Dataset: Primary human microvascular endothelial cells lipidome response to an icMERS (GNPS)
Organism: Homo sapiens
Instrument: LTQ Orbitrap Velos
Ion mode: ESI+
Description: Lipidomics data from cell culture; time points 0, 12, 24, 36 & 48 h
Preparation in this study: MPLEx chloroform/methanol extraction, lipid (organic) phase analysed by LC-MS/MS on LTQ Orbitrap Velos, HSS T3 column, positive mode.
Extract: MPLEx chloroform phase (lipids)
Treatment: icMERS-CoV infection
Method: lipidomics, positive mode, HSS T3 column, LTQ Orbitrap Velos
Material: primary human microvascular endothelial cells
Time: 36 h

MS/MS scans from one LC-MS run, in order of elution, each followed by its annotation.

{"Title": "F1", "RtS": 4093, "Pepmass": 712.6410, "Z": "1+", "masses": [95.0851,97.1007,109.1009,111.1165,123.1166,137.1324,165.1635,183.1741,211.2055,239.2366,257.2109,439.3776,440.3823,467.4085,468.4119,495.4401,496.4426,523.4711], "heights": [28,6,25,4,11,5,4,27,15,5,3,45,2,90,6,100,7,4], "ann": ["C7H11+","C7H13+","C8H13+","C8H15+","C9H15+","C10H17+","C12H21+","C12H23O+","C14H27O+","C16H31O+","","C27H51O4+","","C29H55O4+","","C31H59O4+","",""]}
Interpretation: Level 3: TG 40:0 | C43H82O6 | [M+NH4]+.

{"Title": "F2", "RtS": 4170, "Pepmass": 766.6878, "Z": "1+", "masses": [95.0851,97.1007,109.1008,111.1164,121.1009,123.1165,135.1166,137.1324,183.1741,211.2054,219.2104,237.2210,265.2520,285.2418,467.4084,493.4245,495.4399,507.4398,521.4554,523.4720,549.4864,577.5181], "heights": [20,8,17,6,7,10,7,6,6,18,4,7,6,5,33,17,51,4,100,6,28,7], "ann": ["C7H11+","C7H13+","C8H13+","C8H15+","C9H13+","C9H15+","C10H15+","C10H17+","C12H23O+","C14H27O+","","C16H29O+","C18H33O+","C17H33O3+","C29H55O4+","C31H57O4+","C31H59O4+","C32H59O4+","C33H61O4+","C33H63O4+","C35H65O4+","C37H69O4+"]}
Interpretation: [M+NH4]+ of TG 44:1, C47H88O6 (rule-based lipid annotation).

{"Title": "F3", "RtS": 4214, "Pepmass": 844.7371, "Z": "1+", "masses": [93.0696,95.0852,97.1009,109.1010,121.1010,123.1167,135.1167,184.0733,285.2425,311.2579,313.2736,495.4404,521.4561,523.4713,545.4560,547.4724,549.4868,571.4718,573.4872,575.5027,577.5183,599.5029], "heights": [20,44,18,32,34,24,36,100,18,18,20,31,28,20,36,19,37,47,51,41,46,50], "ann": ["C7H9+","C7H11+","C7H13+","C8H13+","C9H13+","C9H15+","C10H15+","","C17H33O3+","C19H35O3+","C19H37O3+","C31H59O4+","C33H61O4+","C33H63O4+","C35H61O4+","C35H63O4+","C35H65O4+","C37H63O4+","C37H65O4+","C37H67O4+","C37H69O4+","C39H67O4+"]}
Interpretation: triacylglycerol; TG 50:4; C53H94O6; [M+NH4]+. Only the total of carbons and double bonds is known.

{"Title": "F4", "RtS": 4229, "Pepmass": 820.7354, "Z": "1+", "masses": [95.0851,97.1007,109.1009,111.1165,121.1008,123.1166,135.1166,137.1323,149.1322,211.2052,219.2104,237.2210,239.2365,247.2417,265.2520,311.2577,521.4556,547.4714,549.4863,575.5022,577.5171,603.5323], "heights": [13,7,11,5,9,8,9,6,5,7,6,15,3,2,9,3,58,26,100,44,3,4], "ann": ["C7H11+","C7H13+","C8H13+","C8H15+","C9H13+","C9H15+","C10H15+","C10H17+","C11H17+","C14H27O+","C16H27+","C16H29O+","","","C18H33O+","","C33H61O4+","C35H63O4+","C35H65O4+","C37H67O4+","","C39H71O4+"]}
Interpretation: triacylglycerol; TG 48:2; C51H94O6; [M+NH4]+. Only the total of carbons and double bonds is known.

{"Title": "F5", "RtS": 4248, "Pepmass": 998.8118, "Z": "1+", "masses": [91.0537,93.0694,95.0850,105.0694,107.0851,109.1007,117.0695,119.0851,121.1007,129.0697,131.0852,133.1008,135.1165,143.0852,145.1008,147.1165,157.1006,159.1163,171.1165,173.1320,201.1631,203.1788], "heights": [100,65,67,71,41,42,53,73,56,30,74,56,41,28,44,28,27,25,22,19,18,17], "ann": ["C7H7+","C7H9+","C7H11+","C8H9+","C8H11+","C8H13+","C9H9+","C9H11+","C9H13+","C10H9+","C10H11+","C10H13+","C10H15+","C11H11+","C11H13+","C11H15+","C12H13+","C12H15+","C13H15+","C13H17+","C15H21+","C15H23+"]}
Interpretation: [M+NH4]+ of TG 62:11, C65H104O6; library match, given at the level the spectrum supports.

{"Title": "F6", "RtS": 4257, "Pepmass": 910.7833, "Z": "1+", "masses": [91.0537,93.0694,95.0850,97.1007,105.0694,107.0851,109.1008,117.0695,119.0852,121.1008,123.1165,131.0852,133.1008,135.1165,145.1008,147.1165,149.1320,159.1164,184.0729,203.1791,339.2884,589.5187], "heights": [54,47,100,33,46,36,59,33,46,66,27,45,43,52,33,25,24,24,46,29,24,26], "ann": ["C7H7+","C7H9+","C7H11+","C7H13+","C8H9+","C8H11+","C8H13+","C9H9+","C9H11+","C9H13+","C9H15+","C10H11+","C10H13+","C10H15+","C11H13+","C11H15+","C11H17+","C12H15+","","C15H23+","C21H39O3+","C38H69O4+"]}
Interpretation: Level 3: C58H100O6 | [M+NH4]+ | TG 55:6 or isomer.

{"Title": "F7", "RtS": 4257, "Pepmass": 834.7522, "Z": "1+", "masses": [95.0850,97.1006,109.1008,111.1164,121.1008,123.1165,135.1165,137.1322,149.1319,184.0729,237.2208,251.2365,265.2520,535.4703,537.4857,547.4708,549.4860,561.4868,563.5023,575.5019,577.5173,589.5183], "heights": [30,15,22,9,18,13,19,9,9,29,14,9,15,96,10,9,66,41,100,49,12,32], "ann": ["C7H11+","C7H13+","C8H13+","C8H15+","C9H13+","C9H15+","C10H15+","C10H17+","C11H17+","","C16H29O+","C17H31O+","C18H33O+","C34H63O4+","C34H65O4+","C35H63O4+","C35H65O4+","C36H65O4+","C36H67O4+","C37H67O4+","C37H69O4+","C38H69O4+"]}
Interpretation: Level 3: TG 49:2 | C52H96O6 | [M+NH4]+.

{"Title": "F8", "RtS": 4265, "Pepmass": 860.7670, "Z": "1+", "masses": [95.0850,97.1008,109.1008,111.1165,121.1009,123.1165,135.1165,137.1323,149.1321,184.0731,237.2210,251.2366,265.2518,339.2882,549.4861,561.4868,563.5024,575.5021,587.5021,589.5182,601.5179,603.5333], "heights": [34,14,25,9,23,19,24,13,13,40,11,12,18,13,10,100,63,75,29,70,30,13], "ann": ["C7H11+","C7H13+","C8H13+","C8H15+","C9H13+","C9H15+","C10H15+","C10H17+","C11H17+","","C16H29O+","C17H31O+","C18H33O+","C21H39O3+","C35H65O4+","C36H65O4+","C36H67O4+","C37H67O4+","C38H67O4+","C38H69O4+","C39H69O4+","C39H71O4+"]}
Interpretation: [M+NH4]+ of TG 51:3, C54H98O6 (rule-based lipid annotation).

{"Title": "F9", "RtS": 4274, "Pepmass": 950.8113, "Z": "1+", "masses": [91.0538,93.0694,95.0851,105.0695,107.0852,109.1009,119.0852,121.1009,123.1165,131.0853,133.1009,135.1166,145.1009,149.1322,265.2520,339.2886,601.5179,603.5331,627.5330,651.5330,652.5369,653.5497], "heights": [25,25,53,22,21,34,23,39,18,24,24,35,20,18,32,23,48,53,27,100,28,34], "ann": ["C7H7+","C7H9+","C7H11+","C8H9+","C8H11+","C8H13+","C9H11+","C9H13+","C9H15+","C10H11+","C10H13+","C10H15+","C11H13+","C11H17+","C18H33O+","C21H39O3+","C39H69O4+","C39H71O4+","C41H71O4+","C43H71O4+","","C43H73O4+"]}
Interpretation: Level 3: TG 58:7 | C61H104O6 | [M+NH4]+.

{"Title": "F10", "RtS": 4285, "Pepmass": 886.7809, "Z": "1+", "masses": [93.0694,95.0850,97.1007,107.0852,109.1008,121.1008,123.1165,135.1166,149.1322,184.0730,313.2731,537.4871,549.4861,563.5023,577.5170,587.5016,589.5176,599.5027,601.5175,613.5173,615.5333,627.5330], "heights": [27,77,26,26,58,51,35,42,26,100,33,69,54,94,25,71,42,27,49,98,55,55], "ann": ["C7H9+","C7H11+","C7H13+","C8H11+","C8H13+","C9H13+","C9H15+","C10H15+","C11H17+","","C19H37O3+","C34H65O4+","C35H65O4+","C36H67O4+","C37H69O4+","C38H67O4+","C38H69O4+","C39H67O4+","C39H69O4+","C40H69O4+","C40H71O4+","C41H71O4+"]}
Interpretation: Lipid: TG 53:4 (C56H100O6, [M+NH4]+).

{"Title": "F11", "RtS": 4288, "Pepmass": 912.7975, "Z": "1+", "masses": [93.0694,95.0850,97.1007,107.0851,109.1008,119.0852,121.1008,123.1166,135.1166,184.0729,203.1791,265.2518,315.2675,339.2886,563.5024,575.5020,589.5177,613.5173,627.5327,639.5325,641.5494,653.5488], "heights": [26,64,24,23,47,24,49,27,43,25,23,22,24,26,100,35,40,76,42,38,28,29], "ann": ["C7H9+","C7H11+","C7H13+","C8H11+","C8H13+","C9H11+","C9H13+","C9H15+","C10H15+","","C15H23+","C18H33O+","C22H35O+","C21H39O3+","C36H67O4+","C37H67O4+","C38H69O4+","C40H69O4+","C41H71O4+","C42H71O4+","C42H73O4+","C43H73O4+"]}
Interpretation: triacylglycerol; TG 55:5; C58H102O6; [M+NH4]+. Only the total of carbons and double bonds is known.

{"Title": "F12", "RtS": 4299, "Pepmass": 836.7672, "Z": "1+", "masses": [95.0850,97.1007,109.1008,111.1165,121.1009,123.1166,135.1167,137.1323,225.2208,239.2363,265.2521,313.2731,509.4529,523.4711,535.4719,537.4867,549.4866,551.5022,563.5023,565.5172,577.5173,591.5342], "heights": [21,9,16,5,6,10,6,7,6,9,8,6,4,8,6,70,25,19,100,21,60,19], "ann": ["C7H11+","C7H13+","C8H13+","C8H15+","C9H13+","C9H15+","C10H15+","C10H17+","C15H29O+","C16H31O+","C18H33O+","C19H37O3+","","C33H63O4+","C34H63O4+","C34H65O4+","C35H65O4+","C35H67O4+","C36H67O4+","C36H69O4+","C37H69O4+","C38H71O4+"]}
Interpretation: Level 3: TG 49:1 | C52H98O6 | [M+NH4]+.

{"Title": "F13", "RtS": 4304, "Pepmass": 938.8134, "Z": "1+", "masses": [91.0538,93.0694,95.0850,97.1007,105.0694,109.1008,119.0852,121.1008,123.1165,131.0853,133.1009,135.1165,145.1009,201.1634,203.1792,339.2882,591.5338,617.5489,625.5172,639.5333,651.5320,665.5479], "heights": [31,25,61,26,27,43,33,49,23,34,31,40,24,23,34,36,80,100,31,54,24,24], "ann": ["C7H7+","C7H9+","C7H11+","C7H13+","C8H9+","C8H13+","C9H11+","C9H13+","C9H15+","C10H11+","C10H13+","C10H15+","C11H13+","C15H21+","C15H23+","C21H39O3+","C38H71O4+","C40H73O4+","C41H69O4+","C42H71O4+","C43H71O4+","C44H73O4+"]}
Interpretation: triacylglycerol; TG 57:6; C60H104O6; [M+NH4]+.

{"Title": "F14", "RtS": 4342, "Pepmass": 864.7958, "Z": "1+", "masses": [95.0851,97.1008,109.1007,111.1161,123.1165,135.1165,137.1320,239.2371,265.2520,289.0846,551.5023,552.5048,563.5034,564.5049,565.5178,566.5215,577.5173,578.5212,591.5341,592.5370,605.5528,606.5506], "heights": [40,16,42,12,26,11,11,13,18,12,24,20,24,24,67,79,56,58,94,100,15,23], "ann": ["C7H11+","C7H13+","C8H13+","C8H15+","C9H15+","C10H15+","C10H17+","C16H31O+","C18H33O+","","C35H67O4+","","C36H67O4+","","C36H69O4+","","C37H69O4+","","C38H71O4+","","",""]}
Interpretation: Level 3: TG 51:1 | C54H102O6 | [M+NH4]+.

{"Title": "F15", "RtS": 4346, "Pepmass": 876.7980, "Z": "1+", "masses": [95.0850,97.1007,109.1008,111.1164,121.1008,123.1165,135.1165,137.1322,149.1321,239.2363,247.2417,265.2517,313.2735,339.2888,341.3041,549.4866,551.5031,575.5021,577.5173,579.5325,603.5328,605.5492], "heights": [19,10,15,5,11,10,11,5,5,8,7,16,9,7,5,6,5,25,100,19,52,26], "ann": ["C7H11+","C7H13+","C8H13+","C8H15+","C9H13+","C9H15+","C10H15+","C10H17+","C11H17+","C16H31O+","C18H31+","C18H33O+","C19H37O3+","C21H39O3+","C21H41O3+","C35H65O4+","C35H67O4+","C37H67O4+","C37H69O4+","C37H71O4+","C39H71O4+","C39H73O4+"]}
Interpretation: [M+NH4]+ of TG 52:2, C55H102O6 (rule-based lipid annotation).

{"Title": "F16", "RtS": 4350, "Pepmass": 902.8130, "Z": "1+", "masses": [93.0694,95.0851,97.1007,107.0853,109.1008,121.1009,123.1166,135.1167,239.2367,265.2520,271.2412,289.2523,313.2731,339.2881,341.3044,551.5031,577.5192,579.5333,601.5181,603.5333,605.5496,629.5492], "heights": [12,41,17,13,29,26,19,21,14,17,12,12,24,11,21,28,15,92,59,100,24,64], "ann": ["C7H9+","C7H11+","C7H13+","C8H11+","C8H13+","C9H13+","C9H15+","C10H15+","C16H31O+","C18H33O+","C20H31+","C20H33O+","C19H37O3+","C21H39O3+","C21H41O3+","C35H67O4+","C37H69O4+","C37H71O4+","C39H69O4+","C39H71O4+","C39H73O4+","C41H73O4+"]}
Interpretation: Lipid: TG 54:3 (C57H104O6, [M+NH4]+). Only the total of carbons and double bonds is known.

{"Title": "F17", "RtS": 4359, "Pepmass": 942.8423, "Z": "1+", "masses": [93.0694,95.0851,97.1007,107.0852,109.1009,111.1165,121.1008,123.1166,135.1166,149.1321,265.2519,591.5339,605.5491,615.5339,617.5494,619.5652,629.5492,641.5490,643.5644,644.5682,655.5649,669.5804], "heights": [28,79,36,27,62,22,49,37,46,26,29,51,58,26,28,25,47,57,100,31,24,37], "ann": ["C7H9+","C7H11+","C7H13+","C8H11+","C8H13+","C8H15+","C9H13+","C9H15+","C10H15+","C11H17+","C18H33O+","C38H71O4+","C39H73O4+","C40H71O4+","C40H73O4+","C40H75O4+","C41H73O4+","C42H73O4+","C42H75O4+","","C43H75O4+","C44H77O4+"]}
Interpretation: Lipid: TG 57:4 (C60H108O6, [M+NH4]+). Sum composition; the individual chains are not resolved.

{"Title": "F18", "RtS": 4379, "Pepmass": 918.8469, "Z": "1+", "masses": [95.0851,97.1007,109.1009,111.1165,121.1009,123.1166,135.1166,265.2520,293.2836,563.5025,577.5175,591.5337,592.5366,603.5334,605.5491,606.5523,617.5490,619.5649,620.5684,631.5640,645.5804,659.5959], "heights": [26,16,21,9,12,13,12,16,9,15,17,60,9,14,60,8,40,100,15,22,32,13], "ann": ["C7H11+","C7H13+","C8H13+","C8H15+","C9H13+","C9H15+","C10H15+","C18H33O+","C20H37O+","C36H67O4+","C37H69O4+","C38H71O4+","","C39H71O4+","C39H73O4+","","C40H73O4+","C40H75O4+","","C41H75O4+","C42H77O4+","C43H79O4+"]}
Interpretation: triacylglycerol; TG 55:2; C58H108O6; [M+NH4]+.

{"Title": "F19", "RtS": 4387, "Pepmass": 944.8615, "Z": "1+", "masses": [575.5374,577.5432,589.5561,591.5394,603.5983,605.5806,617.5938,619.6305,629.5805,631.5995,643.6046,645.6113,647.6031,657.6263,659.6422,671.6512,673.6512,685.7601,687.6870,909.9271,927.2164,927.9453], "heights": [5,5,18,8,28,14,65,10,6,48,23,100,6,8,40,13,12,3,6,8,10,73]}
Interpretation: No confident match or formula.

{"Title": "F20", "RtS": 4419, "Pepmass": 946.8748, "Z": "1+", "masses": [95.0851,97.1007,109.1008,111.1165,121.1009,123.1166,135.1166,137.1323,265.2519,563.5026,577.5173,591.5334,605.5488,619.5649,633.5812,645.5806,647.5958,659.5959,661.6120,673.6112,675.6266,687.6270], "heights": [42,24,34,15,18,21,18,12,15,21,22,54,22,56,20,47,100,20,16,38,12,29], "ann": ["C7H11+","C7H13+","C8H13+","C8H15+","C9H13+","C9H15+","C10H15+","C10H17+","C18H33O+","C36H67O4+","C37H69O4+","C38H71O4+","C39H73O4+","C40H75O4+","C41H77O4+","C42H77O4+","C42H79O4+","C43H79O4+","C43H81O4+","C44H81O4+","C44H83O4+","C45H83O4+"]}
Interpretation: Level 3: TG 57:2 | C60H112O6 | [M+NH4]+.

{"Title": "F21", "RtS": 4429, "Pepmass": 986.9078, "Z": "1+", "masses": [95.0851,97.1004,109.1009,111.1168,121.1014,123.1170,135.1167,137.1318,149.1317,165.1665,247.2425,265.2509,293.2833,321.3126,349.3469,443.9944,603.5327,631.5642,659.5962,687.6273,713.6286,715.6566], "heights": [22,12,18,7,14,7,15,5,7,6,6,17,9,7,8,5,46,52,65,100,5,18], "ann": ["C7H11+","C7H13+","C8H13+","C8H15+","C9H13+","C9H15+","C10H15+","C10H17+","C11H17+","","C18H31+","C18H33O+","C20H37O+","","C24H45O+","","C39H71O4+","C41H75O4+","C43H79O4+","C45H83O4+","","C47H87O4+"]}
Interpretation: triacylglycerol; TG 60:3; C63H116O6; [M+NH4]+.

{"Title": "F22", "RtS": 4469, "Pepmass": 1016.95, "Z": "1+", "masses": [95.0850,97.1007,109.1008,111.1164,121.1007,123.1166,135.1166,149.1323,293.2831,294.2866,321.3138,604.5378,605.5390,659.5966,660.5995,661.6055,687.6273,688.6299,689.6363,715.6572,716.6622,717.6655], "heights": [33,21,26,17,19,16,18,11,13,10,16,10,10,20,67,82,45,65,100,12,41,45], "ann": ["C7H11+","C7H13+","C8H13+","C8H15+","C9H13+","C9H15+","C10H15+","C11H17+","C20H37O+","","C22H41O+","","","C43H79O4+","","","C45H83O4+","","","C47H87O4+","",""]}
Interpretation: Lipid: TG 62:2 (C65H122O6, [M+NH4]+).

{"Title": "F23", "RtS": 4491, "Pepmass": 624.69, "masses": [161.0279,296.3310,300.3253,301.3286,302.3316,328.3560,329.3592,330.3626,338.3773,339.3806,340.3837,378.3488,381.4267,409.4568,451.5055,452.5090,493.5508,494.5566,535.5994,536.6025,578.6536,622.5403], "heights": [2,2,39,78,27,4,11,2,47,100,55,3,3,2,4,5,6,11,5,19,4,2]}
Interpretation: No annotation.

{"Title": "F24", "RtS": 4802, "Pepmass": 663.45, "Z": "1+", "masses": [439.2012,495.2640,551.3271,607.3896], "heights": [20,100,46,12], "ann": ["C26H32O4P+","C30H40O4P+","C34H48O4P+","C38H56O4P+ (C4H8 lost)"]}
Interpretation: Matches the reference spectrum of Tris(2,4-di-tert-butylphenyl)phosphate. Formula C42H63O4P, ion [M+H]+, structure CC(C)(C)c1ccc(OP(=O)(Oc2ccc(C(C)(C)C)cc2C(C)(C)C)Oc2ccc(C(C)(C)C)cc2C(C)(C)C)c(C(C)(C)C)c1.

{"Title": "F25", "RtS": 5067, "Pepmass": 663.45, "Z": "1+", "masses": [383.1398,439.2020,495.2643,551.3273,607.3895], "heights": [2,21,100,41,9], "ann": ["C22H24O4P+","C26H32O4P+","C30H40O4P+","C34H48O4P+","C38H56O4P+ (C4H8 lost)"]}
Interpretation: C42H63O4P, seen as [M+H]+. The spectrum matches Tris(2,4-di-tert-butylphenyl)phosphate, CC(C)(C)c1ccc(OP(=O)(Oc2ccc(C(C)(C)C)cc2C(C)(C)C)Oc2ccc(C(C)(C)C)cc2C(C)(C)C)c(C(C)(C)C)c1 (MSI level 2).

{"Title": "F26", "RtS": 5131, "Pepmass": 663.45, "Z": "1+", "masses": [439.2019,495.2640,551.3270,607.3886], "heights": [23,100,42,9], "ann": ["C26H32O4P+","C30H40O4P+","C34H48O4P+","C38H56O4P+ (C4H8 lost)"]}
Interpretation: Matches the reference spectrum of Tris(2,4-di-tert-butylphenyl)phosphate. Formula C42H63O4P, ion [M+H]+, structure CC(C)(C)c1ccc(OP(=O)(Oc2ccc(C(C)(C)C)cc2C(C)(C)C)Oc2ccc(C(C)(C)C)cc2C(C)(C)C)c(C(C)(C)C)c1.

{"Title": "F27", "RtS": 5258, "Pepmass": 663.4521, "Z": "1+", "masses": [439.2018,495.2641,551.3271,607.3898,663.4604], "heights": [14,100,72,22,3], "ann": ["C26H32O4P+","C30H40O4P+","C34H48O4P+","C38H56O4P+ (C4H8 lost)",""]}
Interpretation: C42H63O4P, seen as [M+H]+. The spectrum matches Tris(2,4-di-tert-butylphenyl)phosphate, CC(C)(C)c1ccc(OP(=O)(Oc2ccc(C(C)(C)C)cc2C(C)(C)C)Oc2ccc(C(C)(C)C)cc2C(C)(C)C)c(C(C)(C)C)c1 (MSI level 2). Stereochemistry is not determined.
